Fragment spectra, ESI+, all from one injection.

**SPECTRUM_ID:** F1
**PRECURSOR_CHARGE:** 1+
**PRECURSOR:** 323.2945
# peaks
55.0548|31 (C4H7+)
57.0704|28 (C4H9+)
67.0546|59 (C5H7+)
69.0702|63 (C5H9+)
79.0544|31 (C6H7+)
81.0337|19 (C5H5O+)
81.0701|92 (C6H9+)
83.0857|59 (C6H11+)
87.0442|85 (C4H7O2+)
91.0542|18 (C7H7+)
93.0699|45 (C7H9+)
95.0856|100 (C7H11+)
97.1013|42 (C7H13+)
107.0856|33 (C8H11+)
109.1014|54 (C8H13+)
119.0858|20 (C9H11+)
121.1015|63 (C9H13+)
123.1169|22 (C9H15+)
133.1016|17 (C10H13+)
135.1171|41 (C10H15+)
149.1327|16 (C11H17+)
323.2947|81 (C21H39O2+ precursor)
Interpretation: Ion formula C21H39O2+; adduct and structure open. Class: Fatty Acyls. (p = 1.00). It comes off at 6.6 min.

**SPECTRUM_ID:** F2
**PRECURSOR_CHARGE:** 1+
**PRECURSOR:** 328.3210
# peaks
55.0548|4
57.0704|9 (C4H9+)
60.0449|31 (C2H6NO+)
69.0702|11 (C5H9+)
71.0860|4 (C5H11+)
81.0702|5 (C6H9+)
83.0857|10 (C6H11+)
86.0603|4 (C4H8NO+)
95.0857|4
97.1013|14 (C7H13+)
98.9843|26
109.1016|3
111.1169|6 (C8H15+)
268.3000|100 (C18H38N+ (loss of C2H4O2))
269.3034|22
279.2320|8
310.3105|32 (C20H40NO+ (loss of H2O))
311.3134|8
328.3215|7 (C20H42NO2+ precursor)
Interpretation: Ion C20H42NO2+, likely [M+H]+ of C20H41NO2; structure open. (p = 0.96). It comes off at 6.6 min.
Chance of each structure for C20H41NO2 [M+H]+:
- 0.49 N-[(2S,3R)-3-hydroxyoctadecan-2-yl]acetamide, CCCCCCCCCCCCCCCC(O)C(C)NC(C)=O
- 0.51 something else

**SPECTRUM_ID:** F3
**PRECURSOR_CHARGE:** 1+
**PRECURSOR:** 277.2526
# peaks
55.0548|19 (C4H7+)
57.0703|19 (C4H9+)
67.0546|31 (C5H7+)
69.0702|28 (C5H9+)
79.0544|14 (C6H7+)
81.0337|100 (C5H5O+)
81.0700|41 (C6H9+)
83.0493|11 (C5H7O+)
83.0855|17 (C6H11+)
91.0542|23 (C7H7+)
93.0699|22 (C7H9+)
95.0856|48 (C7H11+)
105.0699|17 (C8H9+)
107.0856|16 (C8H11+)
109.1015|25 (C8H13+)
119.0859|29 (C9H11+)
121.1013|16 (C9H13+)
123.0806|16 (C8H11O+)
133.1016|18 (C10H13+)
137.0966|16 (C9H13O+)
157.0495|11
277.2525|45 (C19H33O+ precursor)
Interpretation: Ion formula C19H33O+; adduct and structure open. (p = 0.99). It comes off at 6.6 min.

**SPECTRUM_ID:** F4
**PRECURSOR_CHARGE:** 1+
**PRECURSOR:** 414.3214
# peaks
67.0546|46 (C5H7+)
69.0702|21 (C5H9+)
81.0700|88 (C6H9+)
83.0856|24 (C6H11+)
93.0699|36 (C7H9+)
95.0855|77 (C7H11+)
97.1012|19 (C7H13+)
107.0856|35 (C8H11+)
109.1013|42 (C8H13+)
119.0857|30 (C9H11+)
121.1014|64 (C9H13+)
123.1170|19 (C9H15+)
133.1014|27 (C10H13+)
135.1171|44 (C10H15+)
147.1170|19 (C11H15+)
149.0962|100 (C10H13O+)
149.1326|25 (C11H17+)
163.1481|21 (C12H19+)
189.1277|86 (C13H17O+)
190.1309|20
259.2419|45
277.2525|71 (C19H33O+)
Interpretation: Ion C23H44NO5+, likely [M+NH4]+ of C23H40O5; structure open. (p = 0.86). It comes off at 6.6 min.

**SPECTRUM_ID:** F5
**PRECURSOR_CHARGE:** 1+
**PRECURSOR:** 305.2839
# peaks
57.0704|25 (C4H9+)
67.0546|32 (C5H7+)
69.0702|25 (C5H9+)
79.0544|17 (C6H7+)
81.0336|100 (C5H5O+)
81.0700|55 (C6H9+)
83.0856|25 (C6H11+)
90.9767|67
91.0543|24 (C7H7+)
93.0699|26 (C7H9+)
95.0856|51 (C7H11+)
97.1012|16 (C7H13+)
105.0700|17 (C8H9+)
107.0857|19 (C8H11+)
109.1013|29 (C8H13+)
119.0858|26 (C9H11+)
121.1014|27 (C9H13+)
123.0806|20 (C8H11O+)
133.1015|30 (C10H13+)
135.1173|17 (C10H15+)
137.0965|16 (C9H13O+)
305.2839|66 (C21H37O+ precursor)
Interpretation: Ion formula C21H37O+; adduct and structure open. (p = 1.00). It comes off at 6.6 min.

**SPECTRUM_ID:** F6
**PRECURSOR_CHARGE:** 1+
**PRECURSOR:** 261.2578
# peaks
55.0548|7 (C4H7+)
57.0704|8 (C4H9+)
67.0546|26 (C5H7+)
69.0702|13 (C5H9+)
71.0858|6 (C5H11+)
79.0544|31 (C6H7+)
81.0701|48 (C6H9+)
83.0857|7 (C6H11+)
91.0543|13 (C7H7+)
93.0699|100 (C7H9+)
95.0856|36 (C7H11+)
99.0806|11
107.0858|34 (C8H11+)
109.1014|23 (C8H13+)
121.1014|29 (C9H13+)
123.0804|6
135.1171|46 (C10H15+)
149.1329|14 (C11H17+)
169.0859|7
244.1190|6
245.2265|12 (C18H29+ (loss of CH4))
261.2582|13 (C19H33+ precursor)
Interpretation: Ion formula C19H33+; adduct and structure open. (p = 1.00). It comes off at 6.7 min.

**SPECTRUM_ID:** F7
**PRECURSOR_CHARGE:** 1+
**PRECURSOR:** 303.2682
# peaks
55.0547|31 (C4H7+)
67.0546|43 (C5H7+)
69.0702|56 (C5H9+)
79.0544|27 (C6H7+)
81.0337|100 (C5H5O+)
81.0700|52 (C6H9+)
83.0857|34 (C6H11+)
91.0542|27 (C7H7+)
93.0699|33 (C7H9+)
95.0492|18 (C6H7O+)
95.0855|51 (C7H11+)
97.1012|21 (C7H13+)
105.0700|20 (C8H9+)
107.0856|25 (C8H11+)
109.1013|25 (C8H13+)
119.0857|26 (C9H11+)
121.1014|34 (C9H13+)
131.0858|22 (C10H11+)
133.1015|23 (C10H13+)
135.1171|18 (C10H15+)
145.1014|19 (C11H13+)
303.2682|29 (C21H35O+ precursor)
Interpretation: Ion formula C21H35O+; adduct and structure open. (p = 1.00). It comes off at 6.7 min.

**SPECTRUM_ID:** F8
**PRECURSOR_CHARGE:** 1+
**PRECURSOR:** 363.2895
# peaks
57.0704|25 (C4H9+)
67.0546|27 (C5H7+)
69.0702|26 (C5H9+)
71.0858|24 (C5H11+)
79.0544|21 (C6H7+)
81.0337|35 (C5H5O+)
81.0700|42 (C6H9+)
89.0598|51
90.9767|25
93.0700|31 (C7H9+)
95.0856|44 (C7H11+)
107.0857|22 (C8H11+)
109.1014|22 (C8H13+)
121.1014|100 (C9H13+)
131.0858|28 (C10H11+)
135.1171|28 (C10H15+)
145.1014|42 (C11H13+)
151.0967|47
159.1169|35 (C12H15+)
247.2420|38 (C18H31+)
285.2576|59 (C21H33+ (loss of C2H6O3))
303.2681|23 (C21H35O+ (loss of C2H4O2))
Interpretation: Ion formula C23H39O3+; adduct and structure open. Another ion of the same compound would help confirm this. (p = 0.96). It comes off at 6.7 min.

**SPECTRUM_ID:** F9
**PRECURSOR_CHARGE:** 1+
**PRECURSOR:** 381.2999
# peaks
55.0547|18 (C4H7+)
67.0546|42 (C5H7+)
69.0702|36 (C5H9+)
79.0544|22 (C6H7+)
81.0336|40 (C5H5O+)
81.0700|53 (C6H9+)
83.0857|23 (C6H11+)
91.0542|19 (C7H7+)
93.0699|39 (C7H9+)
95.0856|65 (C7H11+)
97.1012|19 (C7H13+)
107.0857|22 (C8H11+)
109.1013|36 (C8H13+)
119.0857|22 (C9H11+)
121.1014|100 (C9H13+)
133.1015|29 (C10H13+)
135.1171|34 (C10H15+)
145.1015|28 (C11H13+)
159.1169|24 (C12H15+)
247.2421|27 (C18H31+)
285.2577|46 (C21H33+ (loss of C2H8O4))
303.2682|34 (C21H35O+ (loss of C2H6O3))
Interpretation: Ion formula C23H41O4+; adduct and structure open. (p = 1.00). It comes off at 6.8 min.

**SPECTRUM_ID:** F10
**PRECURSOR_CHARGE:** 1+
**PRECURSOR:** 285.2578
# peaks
67.0546|6 (C5H7+)
81.0701|12 (C6H9+)
91.0543|5 (C7H7+)
93.0699|5 (C7H9+)
95.0856|12 (C7H11+)
105.0702|9 (C8H9+)
107.0856|7 (C8H11+)
109.1013|5 (C8H13+)
117.0701|5 (C9H9+)
119.0857|7 (C9H11+)
121.1014|12 (C9H13+)
131.0859|14 (C10H11+)
133.1015|11 (C10H13+)
145.1015|25 (C11H13+)
147.1170|7 (C11H15+)
159.1170|27 (C12H15+)
173.1328|16 (C13H17+)
187.1486|9 (C14H19+ (loss of C7H14))
189.1638|5 (C14H21+ (loss of C7H12))
201.1644|6 (C15H21+ (loss of C6H12))
203.1798|5 (C15H23+ (loss of C6H10))
285.2578|100 (C21H33+ precursor)
Interpretation: Ion formula C21H33+; adduct and structure open. (p = 1.00) Co-elutes with F8, which gives this ion as a fragment: possibly formed in the source. It comes off at 6.8 min.

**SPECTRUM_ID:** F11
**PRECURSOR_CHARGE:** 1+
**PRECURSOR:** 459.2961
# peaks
57.0704|8 (C4H9+)
80.9481|7
81.0336|7 (C5H5O+)
81.0700|9 (C6H9+)
89.0598|9 (C4H9O2+)
90.9765|4
95.0855|11 (C7H11+)
107.0858|5 (C8H11+)
109.0287|4 (C6H5O2+)
109.1013|7 (C8H13+)
119.0857|4 (C9H11+)
123.1171|5 (C9H15+)
127.0393|50 (C6H7O3+)
128.0426|4
135.1171|5 (C10H15+)
149.0960|18 (C10H13O+)
153.0186|15 (C7H5O4+)
165.0910|16 (C10H13O2+)
171.0289|12 (C7H7O5+)
199.0242|100 (C8H7O6+)
200.0276|10
217.0344|20 (C8H9O7+)
Interpretation: Ion C24H43O8+, likely [M+H]+ of C24H42O8; structure open. Class: Carboxylic acids and derivatives. (p = 0.91). It comes off at 6.8 min.
Chance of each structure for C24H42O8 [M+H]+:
- 0.37 tetrabutyl butane-1,2,3,4-tetracarboxylate, CCCCOC(=O)CC(C(=O)OCCCC)C(CC(=O)OCCCC)C(=O)OCCCC
- 0.13 tetrakis(2-methylpropyl) butane-1,2,3,4-tetracarboxylate, CC(C)COC(=O)CC(C(=O)OCC(C)C)C(CC(=O)OCC(C)C)C(=O)OCC(C)C
- 0.04 tetrabutan-2-yl butane-1,2,3,4-tetracarboxylate, CCC(C)OC(=O)CC(C(=O)OC(C)CC)C(CC(=O)OC(C)CC)C(=O)OC(C)CC
- 0.03 tetratert-butyl butane-1,2,3,4-tetracarboxylate, CC(C)(C)OC(=O)CC(C(=O)OC(C)(C)C)C(CC(=O)OC(C)(C)C)C(=O)OC(C)(C)C
- 0.43 something else

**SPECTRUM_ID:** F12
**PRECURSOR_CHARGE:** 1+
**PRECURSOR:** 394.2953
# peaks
67.0546|51 (C5H7+)
69.0702|34 (C5H9+)
81.0700|90 (C6H9+)
83.0857|23 (C6H11+)
93.0699|34 (C7H9+)
95.0855|100 (C7H11+)
107.0856|29 (C8H11+)
109.1013|68 (C8H13+)
119.0858|38 (C9H11+)
121.1014|56 (C9H13+)
123.1170|52 (C9H15+)
133.1015|47 (C10H13+)
135.1171|41 (C10H15+)
137.1328|29 (C10H17+)
145.1014|27 (C11H13+)
147.1171|30 (C11H15+)
149.1326|25 (C11H17+)
159.1169|23 (C12H15+)
161.1325|23 (C12H17+)
271.2420|25 (C20H31+)
317.2475|50 (C21H33O2+ (loss of C2H7NO2))
335.2581|42 (C21H35O3+ (loss of C2H5NO))
Interpretation: Ion formula C23H40NO4+; adduct and structure open. (p = 1.00). It comes off at 6.8 min.

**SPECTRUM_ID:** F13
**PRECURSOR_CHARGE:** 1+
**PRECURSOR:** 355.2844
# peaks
55.0183|4 (C3H3O+)
57.0704|3
67.0546|10 (C5H7+)
69.0338|5 (C4H5O+)
69.0702|6 (C5H9+)
81.0700|7 (C6H9+)
83.0857|4 (C6H11+)
87.0441|7 (C4H7O2+)
90.9766|3
95.0492|88 (C6H7O+)
95.0857|6 (C7H11+)
96.0525|5
109.1013|3
113.0598|85 (C6H9O2+)
114.0632|6
277.2526|100 (C19H33O+ (loss of C2H6O3))
278.2561|23
295.2632|35 (C19H35O2+ (loss of C2H4O2))
296.2664|8
Interpretation: Ion C21H39O4+, likely [M+H]+ of C21H38O4; structure open. (p = 0.94). It comes off at 6.8 min.
Chance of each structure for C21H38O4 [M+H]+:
- 0.38 Persenone B, CCCCCCCCCCCCCC=CC(=O)CC(O)COC(C)=O
- 0.04 [(2R,3R,4R)-2-methyl-5-oxo-4-tetradecyloxolan-3-yl] acetate, CCCCCCCCCCCCCCC1C(=O)OC(C)C1OC(C)=O
- 0.03 7-(2-hydroxytetradecyl)-2,6-dioxabicyclo[3.3.1]nonan-3-one, CCCCCCCCCCCCC(O)CC1CC2CC(CC(=O)O2)O1
- 0.55 something else

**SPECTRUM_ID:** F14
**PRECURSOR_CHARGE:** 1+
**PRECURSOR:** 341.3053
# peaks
55.0548|18 (C4H7+)
57.0704|11 (C4H9+)
67.0546|42 (C5H7+)
69.0702|36 (C5H9+)
71.0859|8 (C5H11+)
81.0701|80 (C6H9+)
82.0734|6
83.0857|33 (C6H11+)
85.1013|5 (C6H13+)
87.0441|6 (C4H7O2+)
95.0856|100 (C7H11+)
96.0889|6
97.1012|37 (C7H13+)
105.0336|14
109.1013|47 (C8H13+)
110.1047|7
111.1169|14 (C8H15+)
113.0598|5 (C6H9O2+)
123.1171|18 (C9H15+)
137.1329|8 (C10H17+)
163.0754|19
282.3156|12
Interpretation: Level 3: related to FA 22:1, with +O -CH2 (+1.9793 Da). (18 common, 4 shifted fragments) So [M+H]+ of C21H40O3. The link is tentative. It comes off at 6.9 min.

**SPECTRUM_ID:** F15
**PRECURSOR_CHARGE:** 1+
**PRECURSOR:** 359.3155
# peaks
55.0548|16 (C4H7+)
57.0704|15 (C4H9+)
67.0546|43 (C5H7+)
69.0703|32 (C5H9+)
71.0496|4 (C4H7O+)
71.0858|7 (C5H11+)
81.0700|85 (C6H9+)
82.0735|4
83.0857|40 (C6H11+)
85.1013|8 (C6H13+)
95.0856|100 (C7H11+)
96.0891|6
97.1013|47 (C7H13+)
105.0337|10
109.1013|53 (C8H13+)
111.1170|22 (C8H15+)
121.1015|4 (C9H13+)
123.1171|26 (C9H15+)
125.1330|6 (C9H17+)
137.1329|9 (C10H17+)
163.0754|28
281.2843|6 (C19H37O+ (loss of C2H6O3))
Interpretation: Ion C21H43O4+, likely [M+H]+ of C21H42O4; structure open. Class: Fatty Acyls. (p = 0.97). It comes off at 7.0 min.

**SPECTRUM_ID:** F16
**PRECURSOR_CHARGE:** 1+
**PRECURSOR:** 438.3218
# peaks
57.0704|14 (C4H9+)
67.0546|41 (C5H7+)
69.0702|22 (C5H9+)
79.0545|14 (C6H7+)
81.0337|100 (C5H5O+)
81.0700|50 (C6H9+)
83.0856|12 (C6H11+)
85.0287|12 (C4H5O2+)
89.0598|15
93.0700|21 (C7H9+)
95.0492|80 (C6H7O+)
95.0856|43 (C7H11+)
107.0493|25 (C7H7O+)
107.0856|18 (C8H11+)
109.1014|25 (C8H13+)
119.0859|14 (C9H11+)
121.1014|29 (C9H13+)
131.0858|13 (C10H11+)
133.1015|18 (C10H13+)
135.1172|26 (C10H15+)
145.1014|14 (C11H13+)
301.2528|38 (C21H33O+)
Interpretation: Ion formula C25H44NO5+; adduct and structure open. (p = 0.95). It comes off at 7.0 min.

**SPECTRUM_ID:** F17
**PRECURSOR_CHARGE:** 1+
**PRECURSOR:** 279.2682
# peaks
55.0548|9 (C4H7+)
57.0340|4 (C3H5O+)
57.0704|18 (C4H9+)
67.0546|14 (C5H7+)
69.0338|6 (C4H5O+)
69.0702|12 (C5H9+)
71.0859|11 (C5H11+)
79.0544|13 (C6H7+)
81.0700|13 (C6H9+)
83.0493|24 (C5H7O+)
83.0857|11 (C6H11+)
85.1012|7 (C6H13+)
90.9766|4
93.0699|11 (C7H9+)
95.0855|13 (C7H11+)
97.0648|2 (C6H9O+)
97.1012|8 (C7H13+)
107.0857|8 (C8H11+)
109.1013|6 (C8H13+)
121.1014|9 (C9H13+)
135.1172|4 (C10H15+)
279.2683|100 (C19H35O+ precursor)
Interpretation: Ion formula C19H35O+; adduct and structure open. (p = 0.99). It comes off at 7.0 min.
Chance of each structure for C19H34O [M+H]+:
- 0.07 nonadec-1-yn-4-one, C#CCC(=O)CCCCCCCCCCCCCCC
- 0.05 C#CC(O)C=CCCCCCCCCCCCCCC (in silico)
- 0.88 something else

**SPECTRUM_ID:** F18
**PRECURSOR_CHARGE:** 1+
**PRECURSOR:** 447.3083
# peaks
57.0703|1
69.0702|2 (C5H9+)
71.0858|2 (C5H11+)
81.0700|2 (C6H9+)
83.0856|2 (C6H11+)
89.0597|1
90.9766|3
95.0855|2 (C7H11+)
97.1013|1
109.1013|2 (C8H13+)
121.1014|1
125.0210|3 (C4H6NaO3+)
149.0963|22 (C10H13O+)
150.0996|3
165.0911|6 (C10H13O2+)
166.0943|3
379.2819|37 (C21H40NaO4+ (loss of C4H4O))
380.2853|11
387.2872|5 (C23H40NaO3+ (loss of C2H4O2))
388.2905|2
447.3081|100 (C25H44NaO5+ precursor)
Interpretation: Ion C25H44NaO5+, likely [M+Na]+ of C25H44O5; structure open. Another ion of the same compound would help confirm this. (p = 0.91). It comes off at 7.0 min.

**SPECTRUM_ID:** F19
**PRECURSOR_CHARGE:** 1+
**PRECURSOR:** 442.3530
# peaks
67.0546|36 (C5H7+)
69.0702|17 (C5H9+)
79.0544|14 (C6H7+)
81.0700|62 (C6H9+)
83.0856|18 (C6H11+)
93.0699|26 (C7H9+)
95.0855|60 (C7H11+)
97.1012|15 (C7H13+)
105.0700|14 (C8H9+)
107.0856|25 (C8H11+)
109.1013|38 (C8H13+)
119.0857|13 (C9H11+)
121.1014|50 (C9H13+)
123.1170|21 (C9H15+)
133.1015|19 (C10H13+)
135.1171|32 (C10H15+)
147.1171|14 (C11H15+)
149.1326|18 (C11H17+)
161.1324|14 (C12H17+)
165.0911|100 (C10H13O2+)
205.1226|20 (C13H17O2+)
287.2733|20
Interpretation: Ion formula C25H48NO5+; adduct and structure open. (p = 0.98). It comes off at 7.0 min.

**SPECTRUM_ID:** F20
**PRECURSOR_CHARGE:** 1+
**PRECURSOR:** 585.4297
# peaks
67.0546|9
81.0700|7
93.0699|7 (C7H9+)
95.0855|6 (C7H11+)
105.0700|5 (C8H9+)
107.0857|9 (C8H11+)
109.1013|100 (C8H13+)
110.1047|8
119.0858|13 (C9H11+)
121.1014|7 (C9H13+)
125.0964|4
133.1015|10 (C10H13+)
135.1172|6 (C10H15+)
145.1014|13 (C11H13+)
149.0598|5
157.1013|7 (C12H13+)
159.1169|7 (C12H15+)
171.1170|5 (C13H15+)
173.1328|5 (C13H17+)
175.1484|7 (C13H19+)
197.1331|5 (C15H17+)
221.1536|6 (C14H21O2+)
Interpretation: Level 3: C40H56O3 | [M+H]+ | Antheraxanthin or isomer | CC(C=CC=C(C)C=CC1=C(C)CC(O)CC1(C)C)=CC=CC=C(C)C=CC=C(C)C=CC12OC1(C)CC(O)CC2(C)C. Compound class: Prenol lipids. It comes off at 7.1 min.

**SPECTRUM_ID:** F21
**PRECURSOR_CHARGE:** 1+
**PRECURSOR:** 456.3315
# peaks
55.0548|14 (C4H7+)
67.0546|55 (C5H7+)
69.0702|17 (C5H9+)
79.0545|28 (C6H7+)
81.0700|100 (C6H9+)
83.0857|13 (C6H11+)
91.0542|17 (C7H7+)
93.0699|41 (C7H9+)
95.0856|76 (C7H11+)
105.0700|24 (C8H9+)
107.0856|36 (C8H11+)
109.1014|51 (C8H13+)
119.0857|20 (C9H11+)
121.1014|58 (C9H13+)
123.1171|17 (C9H15+)
133.1015|17 (C10H13+)
135.1173|49 (C10H15+)
147.1172|16 (C11H15+)
149.1328|18 (C11H17+)
161.1327|15 (C12H17+)
259.2423|33 (C19H31+)
319.2631|15 (C21H35O2+)
Interpretation: Ion C25H46NO6+, likely [M+NH4]+ of C25H42O6; structure open. (p = 0.96). It comes off at 7.1 min.

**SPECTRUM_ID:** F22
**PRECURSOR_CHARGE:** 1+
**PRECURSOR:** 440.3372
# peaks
67.0546|39 (C5H7+)
69.0702|51 (C5H9+)
81.0337|95 (C5H5O+)
81.0700|66 (C6H9+)
83.0857|40 (C6H11+)
91.0543|25 (C7H7+)
93.0699|32 (C7H9+)
95.0856|65 (C7H11+)
97.1013|34 (C7H13+)
105.0700|25 (C8H9+)
107.0857|33 (C8H11+)
109.1014|38 (C8H13+)
119.0858|33 (C9H11+)
121.1014|60 (C9H13+)
123.0806|29 (C8H11O+)
131.0858|29 (C10H11+)
133.1015|36 (C10H13+)
135.1171|31 (C10H15+)
145.1014|27 (C11H13+)
285.2576|44
303.2683|100 (C21H35O+)
304.2718|25
Interpretation: Ion formula C25H46NO5+; adduct and structure open. Class: Fatty Acyls. (p = 0.98). It comes off at 7.1 min.

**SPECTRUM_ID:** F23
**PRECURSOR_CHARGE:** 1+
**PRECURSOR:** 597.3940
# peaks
81.0701|10 (C6H9+)
93.0699|13 (C7H9+)
105.0700|14 (C8H9+)
107.0856|33 (C8H11+)
109.1013|25 (C8H13+)
119.0857|42 (C9H11+)
121.1014|12 (C9H13+)
131.0858|12 (C10H11+)
133.0651|10 (C9H9O+)
133.1015|19 (C10H13+)
135.0807|24 (C9H11O+)
135.1171|10 (C10H15+)
145.1015|21 (C11H13+)
147.1171|100 (C11H15+)
148.1203|12
157.1013|16 (C12H13+)
159.1169|16 (C12H15+)
161.1325|11 (C12H17+)
171.1170|10 (C13H15+)
173.1328|30 (C13H17+)
197.1330|12 (C15H17+)
201.1278|12 (C14H17O+)
Interpretation: Ion formula C40H53O4+; adduct and structure open. Class: Prenol lipids. (p = 1.00). It comes off at 7.2 min.

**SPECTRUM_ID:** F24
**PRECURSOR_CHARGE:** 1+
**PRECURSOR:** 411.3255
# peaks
69.0702|41 (C5H9+)
81.0700|35 (C6H9+)
83.0857|25 (C6H11+)
93.0701|19 (C7H9+)
95.0856|56 (C7H11+)
107.0858|17 (C8H11+)
109.1013|43 (C8H13+)
119.0857|36 (C9H11+)
121.1016|23 (C9H13+)
123.1172|18 (C9H15+)
133.1016|18 (C10H13+)
135.1174|18 (C10H15+)
145.1013|25 (C11H13+)
149.0964|100 (C10H13O+)
187.1125|18 (C13H15O+)
287.2370|55 (C20H31O+)
335.2944|39 (C22H39O2+ (loss of C6H4))
343.2226|27
345.2375|65
393.3151|28 (C28H41O+ (loss of H2O))
394.3330|38
411.3264|30 (C28H43O2+ precursor)
Interpretation: Ion formula C28H43O2+; adduct and structure open. (p = 0.97). It comes off at 7.2 min.

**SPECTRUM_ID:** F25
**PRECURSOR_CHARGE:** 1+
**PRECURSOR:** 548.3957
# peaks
67.0546|43 (C5H7+)
69.0702|70 (C5H9+)
79.0544|28 (C6H7+)
81.0336|99 (C5H5O+)
81.0701|51 (C6H9+)
83.0857|50 (C6H11+)
91.0543|29 (C7H7+)
93.0699|39 (C7H9+)
95.0492|29 (C6H7O+)
95.0857|58 (C7H11+)
97.1013|36 (C7H13+)
105.0700|31 (C8H9+)
107.0857|40 (C8H11+)
109.1014|36 (C8H13+)
119.0857|34 (C9H11+)
121.1015|34 (C9H13+)
131.0861|37 (C10H11+)
133.1016|42 (C10H13+)
145.1013|33 (C11H13+)
149.0599|69 (C9H9O2+)
165.0911|40 (C10H13O2+)
303.2683|100 (C21H35O+)
Interpretation: C32H54NO6+ fits the precursor and fragments; [M+NH4]+ of C32H50O6. Structure not assigned. It comes off at 7.2 min.

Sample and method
Species: Homo sapiens
MS platform: Q Exactive
Study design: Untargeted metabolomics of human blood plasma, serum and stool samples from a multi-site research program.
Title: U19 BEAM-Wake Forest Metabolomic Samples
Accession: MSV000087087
